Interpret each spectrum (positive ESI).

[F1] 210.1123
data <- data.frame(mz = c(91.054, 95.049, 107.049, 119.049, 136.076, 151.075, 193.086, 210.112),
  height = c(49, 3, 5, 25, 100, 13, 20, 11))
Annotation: Tentative: Tyrosine ethyl ester (C11H15NO3, [M+H]+), CCOC(=O)C(N)Cc1ccc(O)cc1, or a close isomer. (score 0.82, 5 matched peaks). It comes off at 110 s.
Peak formulas, by exact mass: m/z 210.112 precursor; m/z 193.086 C11H13O3+ loss of NH3; m/z 151.075 C9H11O2+ loss of C2H5NO; m/z 136.076 C8H10NO+ loss of C3H6O2; m/z 119.049 C8H7O+ loss of C3H9NO2; m/z 107.049 C7H7O+; m/z 91.054 C7H7+

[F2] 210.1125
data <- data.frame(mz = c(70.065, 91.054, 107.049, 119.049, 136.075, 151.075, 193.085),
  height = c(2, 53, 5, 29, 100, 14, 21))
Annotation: Tentative: Tyrosine ethyl ester (C11H15NO3, [M+H]+), CCOC(=O)C(N)Cc1ccc(O)cc1, or a close isomer. Compound class: Carboxylic acids and derivatives. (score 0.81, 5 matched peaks). It comes off at 111 s.
Peak formulas, by exact mass: m/z 193.085 C11H13O3+ loss of NH3; m/z 151.075 C9H11O2+ loss of C2H5NO; m/z 136.075 C8H10NO+ loss of C3H6O2; m/z 119.049 C8H7O+ loss of C3H9NO2; m/z 107.049 C7H7O+; m/z 91.054 C7H7+

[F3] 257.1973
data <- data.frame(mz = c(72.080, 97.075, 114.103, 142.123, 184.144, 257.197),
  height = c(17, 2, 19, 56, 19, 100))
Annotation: C12H25N4O2+; most likely C12H24N4O2 as [M+H]+. No structure assigned. It comes off at 179 s.
Peak formulas, by exact mass: m/z 257.197 precursor; m/z 184.144 C9H18N3O+ loss of C3H7NO; m/z 142.123 C8H16NO+; m/z 114.103 C5H12N3+; m/z 97.075 C5H9N2+; m/z 72.080 C4H10N+

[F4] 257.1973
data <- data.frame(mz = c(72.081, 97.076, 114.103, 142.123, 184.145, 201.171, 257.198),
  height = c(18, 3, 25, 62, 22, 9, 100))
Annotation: C12H25N4O2+; most likely C12H24N4O2 as [M+H]+. No structure assigned. It comes off at 182 s.
Peak formulas, by exact mass: m/z 257.198 precursor; m/z 201.171 C9H21N4O+ loss of C3H4O; m/z 184.145 C9H18N3O+ loss of C3H7NO; m/z 142.123 C8H16NO+; m/z 114.103 C5H12N3+; m/z 97.076 C5H9N2+; m/z 72.081 C4H10N+

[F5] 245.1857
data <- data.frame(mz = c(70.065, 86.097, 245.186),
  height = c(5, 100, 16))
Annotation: The ion is C12H25N2O3+. It comes off at 196 s.
Peak formulas, by exact mass: m/z 245.186 precursor; m/z 86.097 C5H12N+; m/z 70.065 C4H8N+
Ranked candidates for C12H24N2O3 [M+H]+: 11% Leucylleucine, CC(C)CC(N)C(=O)NC(CC(C)C)C(=O)O; 4% H-Leu-Ile-OH, CCC(C)C(NC(=O)C(N)CC(C)C)C(=O)O; 85% not listed

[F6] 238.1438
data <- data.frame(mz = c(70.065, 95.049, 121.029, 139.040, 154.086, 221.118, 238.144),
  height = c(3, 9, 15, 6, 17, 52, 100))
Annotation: The ion is C13H20NO3+. It comes off at 250 s.
Peak formulas, by exact mass: m/z 238.144 precursor; m/z 221.118 C13H17O3+ loss of NH3; m/z 154.086 C8H12NO2+ loss of C5H8O; m/z 139.040 C7H7O3+ loss of C6H13N; m/z 121.029 C7H5O2+; m/z 95.049 C6H7O+; m/z 70.065 C4H8N+

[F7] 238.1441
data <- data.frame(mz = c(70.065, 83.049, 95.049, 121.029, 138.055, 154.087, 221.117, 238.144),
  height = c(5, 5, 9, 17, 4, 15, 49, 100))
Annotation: C13H20NO3+; most likely C13H19NO3 as [M+H]+. No structure assigned. It comes off at 251 s.
Peak formulas, by exact mass: m/z 238.144 precursor; m/z 221.117 C13H17O3+ loss of NH3; m/z 154.087 C8H12NO2+ loss of C5H8O; m/z 138.055 C7H8NO2+; m/z 121.029 C7H5O2+; m/z 95.049 C6H7O+; m/z 83.049 C5H7O+; m/z 70.065 C4H8N+

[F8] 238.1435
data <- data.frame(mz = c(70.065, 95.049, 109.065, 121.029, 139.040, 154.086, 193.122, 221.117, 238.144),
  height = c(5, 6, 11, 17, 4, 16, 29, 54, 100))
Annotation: The ion is C13H20NO3+. It comes off at 253 s.
Peak formulas, by exact mass: m/z 238.144 precursor; m/z 221.117 C13H17O3+ loss of NH3; m/z 193.122 C12H17O2+ loss of CH3NO; m/z 154.086 C8H12NO2+ loss of C5H8O; m/z 139.040 C7H7O3+ loss of C6H13N; m/z 121.029 C7H5O2+; m/z 109.065 C7H9O+; m/z 95.049 C6H7O+; m/z 70.065 C4H8N+

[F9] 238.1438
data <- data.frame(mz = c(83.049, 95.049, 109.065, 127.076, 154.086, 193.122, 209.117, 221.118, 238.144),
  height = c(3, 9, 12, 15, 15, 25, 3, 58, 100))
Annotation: The ion is C13H20NO3+. It comes off at 265 s.
Peak formulas, by exact mass: m/z 238.144 precursor; m/z 221.118 C13H17O3+ loss of NH3; m/z 209.117 C12H17O3+ loss of CH3N; m/z 193.122 C12H17O2+ loss of CH3NO; m/z 154.086 C8H12NO2+ loss of C5H8O; m/z 127.076 C7H11O2+; m/z 109.065 C7H9O+; m/z 95.049 C6H7O+; m/z 83.049 C5H7O+

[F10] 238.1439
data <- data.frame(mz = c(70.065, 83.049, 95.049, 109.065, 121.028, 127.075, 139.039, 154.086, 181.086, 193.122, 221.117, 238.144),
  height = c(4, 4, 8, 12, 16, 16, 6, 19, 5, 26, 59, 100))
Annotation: The ion is C13H20NO3+. It comes off at 267 s.
Peak formulas, by exact mass: m/z 238.144 precursor; m/z 221.117 C13H17O3+ loss of NH3; m/z 193.122 C12H17O2+ loss of CH3NO; m/z 181.086 C10H13O3+ loss of C3H7N; m/z 154.086 C8H12NO2+ loss of C5H8O; m/z 139.039 C7H7O3+ loss of C6H13N; m/z 127.075 C7H11O2+; m/z 121.028 C7H5O2+; m/z 109.065 C7H9O+; m/z 95.049 C6H7O+; m/z 83.049 C5H7O+; m/z 70.065 C4H8N+

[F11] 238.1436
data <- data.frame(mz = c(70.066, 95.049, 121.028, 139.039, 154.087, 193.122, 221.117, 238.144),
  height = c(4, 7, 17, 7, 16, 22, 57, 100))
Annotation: The ion is C13H20NO3+. It comes off at 281 s.
Peak formulas, by exact mass: m/z 238.144 precursor; m/z 221.117 C13H17O3+ loss of NH3; m/z 193.122 C12H17O2+ loss of CH3NO; m/z 154.087 C8H12NO2+ loss of C5H8O; m/z 139.039 C7H7O3+ loss of C6H13N; m/z 121.028 C7H5O2+; m/z 95.049 C6H7O+; m/z 70.066 C4H8N+

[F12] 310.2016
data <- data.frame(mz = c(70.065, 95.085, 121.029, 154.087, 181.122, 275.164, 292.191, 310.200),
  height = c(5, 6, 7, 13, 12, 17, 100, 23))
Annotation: The ion is C17H28NO4+. It comes off at 296 s.
Peak formulas, by exact mass: m/z 310.200 precursor; m/z 292.191 C17H26NO3+ loss of H2O; m/z 275.164 C17H23O3+ loss of H2O + NH3; m/z 181.122 C11H17O2+; m/z 154.087 C8H12NO2+; m/z 121.029 C7H5O2+; m/z 95.085 C7H11+; m/z 70.065 C4H8N+

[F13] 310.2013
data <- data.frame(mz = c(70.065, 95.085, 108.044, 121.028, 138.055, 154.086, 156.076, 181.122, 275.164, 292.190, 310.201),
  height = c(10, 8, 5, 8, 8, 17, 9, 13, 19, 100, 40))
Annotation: The ion is C17H28NO4+. It comes off at 308 s.
Peak formulas, by exact mass: m/z 310.201 precursor; m/z 292.190 C17H26NO3+ loss of H2O; m/z 275.164 C17H23O3+ loss of H2O + NH3; m/z 181.122 C11H17O2+; m/z 154.086 C8H12NO2+; m/z 138.055 C7H8NO2+; m/z 121.028 C7H5O2+; m/z 108.044 C6H6NO+; m/z 95.085 C7H11+; m/z 70.065 C4H8N+

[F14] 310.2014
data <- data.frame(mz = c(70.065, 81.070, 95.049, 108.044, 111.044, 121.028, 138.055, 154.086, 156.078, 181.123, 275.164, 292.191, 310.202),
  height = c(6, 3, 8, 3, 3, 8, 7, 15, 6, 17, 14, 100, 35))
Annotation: The ion is C17H28NO4+. It comes off at 310 s.
Peak formulas, by exact mass: m/z 310.202 precursor; m/z 292.191 C17H26NO3+ loss of H2O; m/z 275.164 C17H23O3+ loss of H2O + NH3; m/z 181.123 C11H17O2+; m/z 154.086 C8H12NO2+; m/z 138.055 C7H8NO2+; m/z 121.028 C7H5O2+; m/z 95.049 C6H7O+; m/z 70.065 C4H8N+

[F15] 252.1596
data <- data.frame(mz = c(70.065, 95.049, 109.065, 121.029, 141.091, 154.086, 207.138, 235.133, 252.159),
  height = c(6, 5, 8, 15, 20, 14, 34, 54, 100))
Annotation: The ion is C14H22NO3+. Class: Pyrans. It comes off at 339 s.
Peak formulas, by exact mass: m/z 252.159 precursor; m/z 235.133 C14H19O3+ loss of NH3; m/z 207.138 C13H19O2+ loss of CH3NO; m/z 154.086 C8H12NO2+ loss of C6H10O; m/z 141.091 C8H13O2+; m/z 121.029 C7H5O2+; m/z 109.065 C7H9O+; m/z 95.049 C6H7O+; m/z 70.065 C4H8N+

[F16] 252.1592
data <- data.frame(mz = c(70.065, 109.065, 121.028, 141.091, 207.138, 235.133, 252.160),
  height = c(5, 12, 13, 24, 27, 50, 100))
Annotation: The ion is C14H22NO3+. It comes off at 350 s.
Peak formulas, by exact mass: m/z 252.160 precursor; m/z 235.133 C14H19O3+ loss of NH3; m/z 207.138 C13H19O2+ loss of CH3NO; m/z 141.091 C8H13O2+; m/z 121.028 C7H5O2+; m/z 109.065 C7H9O+; m/z 70.065 C4H8N+

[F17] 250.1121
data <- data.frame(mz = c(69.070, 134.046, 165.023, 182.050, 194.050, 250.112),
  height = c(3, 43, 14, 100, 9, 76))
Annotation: C11H16N5S+; most likely C11H15N5S as [M+H]+. No structure assigned. Class: Imidazopyrimidines. It comes off at 431 s.
Peak formulas, by exact mass: m/z 250.112 precursor; m/z 194.050 C7H8N5S+ loss of C4H8; m/z 182.050 C6H8N5S+ loss of C5H8; m/z 165.023 C6H5N4S+ loss of C5H11N; m/z 134.046 C5H4N5+
Ranked candidates for C11H15N5S [M+H]+: 34% N-(3-methylbut-2-enyl)-2-methylsulfanyl-7H-purin-6-amine, CSc1nc(NCC=C(C)C)c2[nH]cnc2n1; 66% not listed

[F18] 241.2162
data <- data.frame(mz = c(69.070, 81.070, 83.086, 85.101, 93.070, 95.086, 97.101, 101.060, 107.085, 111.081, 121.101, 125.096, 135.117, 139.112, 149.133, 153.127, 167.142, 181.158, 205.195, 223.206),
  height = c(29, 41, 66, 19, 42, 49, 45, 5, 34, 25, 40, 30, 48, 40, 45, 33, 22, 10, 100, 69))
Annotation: The ion is C15H29O2+. It comes off at 637 s.
Peak formulas, by exact mass: m/z 223.206 C15H27O+ loss of H2O; m/z 205.195 C15H25+ loss of 2 H2O; m/z 181.158 C12H21O+ loss of C3H8O; m/z 167.142 C11H19O+ loss of C4H10O; m/z 153.127 C10H17O+ loss of C5H12O; m/z 139.112 C9H15O+; m/z 125.096 C8H13O+; m/z 121.101 C9H13+; m/z 111.081 C7H11O+; m/z 107.085 C8H11+; m/z 101.060 C5H9O2+; m/z 97.101 C7H13+; m/z 95.086 C7H11+; m/z 93.070 C7H9+; m/z 85.101 C6H13+; m/z 83.086 C6H11+; m/z 81.070 C6H9+; m/z 69.070 C5H9+

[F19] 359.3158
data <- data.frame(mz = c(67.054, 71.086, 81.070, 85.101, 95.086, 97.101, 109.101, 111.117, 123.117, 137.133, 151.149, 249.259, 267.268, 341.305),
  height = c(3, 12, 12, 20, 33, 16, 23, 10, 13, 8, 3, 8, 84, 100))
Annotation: [M+H]+ of C21H42O4. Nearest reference: MG 18:0; the fit is partial. (monoacylglycerol). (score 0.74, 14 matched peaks). It comes off at 975 s.
Peak formulas, by exact mass: m/z 341.305 C21H41O3+ loss of H2O; m/z 267.268 C18H35O+ loss of C3H8O3; m/z 249.259 C18H33+; m/z 151.149 C11H19+; m/z 137.133 C10H17+; m/z 123.117 C9H15+; m/z 111.117 C8H15+; m/z 109.101 C8H13+; m/z 97.101 C7H13+; m/z 95.086 C7H11+; m/z 85.101 C6H13+; m/z 81.070 C6H9+; m/z 71.086 C5H11+; m/z 67.054 C5H7+

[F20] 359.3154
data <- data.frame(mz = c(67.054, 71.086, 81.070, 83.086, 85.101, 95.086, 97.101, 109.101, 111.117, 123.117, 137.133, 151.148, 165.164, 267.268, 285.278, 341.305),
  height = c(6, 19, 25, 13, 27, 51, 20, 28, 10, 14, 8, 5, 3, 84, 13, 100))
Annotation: Tentative: MG 18:0 (C21H42O4, [M+H]+). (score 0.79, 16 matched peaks). It comes off at 977 s.
Peak formulas, by exact mass: m/z 341.305 C21H41O3+ loss of H2O; m/z 285.278 C18H37O2+ loss of C3H6O2; m/z 267.268 C18H35O+ loss of C3H8O3; m/z 165.164 C12H21+; m/z 151.148 C11H19+; m/z 137.133 C10H17+; m/z 123.117 C9H15+; m/z 111.117 C8H15+; m/z 109.101 C8H13+; m/z 97.101 C7H13+; m/z 95.086 C7H11+; m/z 85.101 C6H13+; m/z 83.086 C6H11+; m/z 81.070 C6H9+; m/z 71.086 C5H11+; m/z 67.054 C5H7+

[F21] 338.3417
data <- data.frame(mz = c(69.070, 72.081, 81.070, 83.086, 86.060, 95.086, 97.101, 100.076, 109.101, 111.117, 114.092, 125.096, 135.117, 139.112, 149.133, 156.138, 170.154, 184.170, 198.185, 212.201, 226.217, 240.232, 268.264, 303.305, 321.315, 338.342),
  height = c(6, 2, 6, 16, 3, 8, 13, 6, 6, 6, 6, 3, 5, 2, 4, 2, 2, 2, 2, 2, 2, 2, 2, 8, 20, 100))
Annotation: Tentative: FA 22:1 amide (C22H43NO, [M+H]+). Double-bond position and branching are not determined. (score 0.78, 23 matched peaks). It comes off at 1069 s.
Peak formulas, by exact mass: m/z 338.342 precursor; m/z 321.315 C22H41O+ loss of NH3; m/z 303.305 C22H39+ loss of H2O + NH3; m/z 268.264 C17H34NO+ loss of C5H10; m/z 240.232 C15H30NO+ loss of C7H14; m/z 226.217 C14H28NO+; m/z 212.201 C13H26NO+; m/z 198.185 C12H24NO+; m/z 184.170 C11H22NO+; m/z 170.154 C10H20NO+; m/z 156.138 C9H18NO+; m/z 149.133 C11H17+; m/z 139.112 C9H15O+; m/z 135.117 C10H15+; m/z 125.096 C8H13O+; m/z 114.092 C6H12NO+; m/z 111.117 C8H15+; m/z 109.101 C8H13+; m/z 100.076 C5H10NO+; m/z 97.101 C7H13+; m/z 95.086 C7H11+; m/z 86.060 C4H8NO+; m/z 83.086 C6H11+; m/z 81.070 C6H9+

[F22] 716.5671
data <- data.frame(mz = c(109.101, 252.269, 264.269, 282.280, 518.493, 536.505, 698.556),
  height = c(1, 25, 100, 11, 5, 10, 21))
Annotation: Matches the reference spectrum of HexCer 34:1;O3: C40H77NO9, ion [M+H]+. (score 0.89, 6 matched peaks). It comes off at 1131 s.
Peak formulas, by exact mass: m/z 698.556 C40H76NO8+ loss of H2O; m/z 536.505 C34H66NO3+; m/z 282.280 C18H36NO+; m/z 264.269 C18H34N+; m/z 252.269 C17H34N+

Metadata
Instrument: impact II
Run details: medium: SCFM2; time: 24 h; extract: C18 solid-phase extraction; dose: 30 uM; run type: medium control
Title: Burkholderia trimethoprim SCFM2vsLB
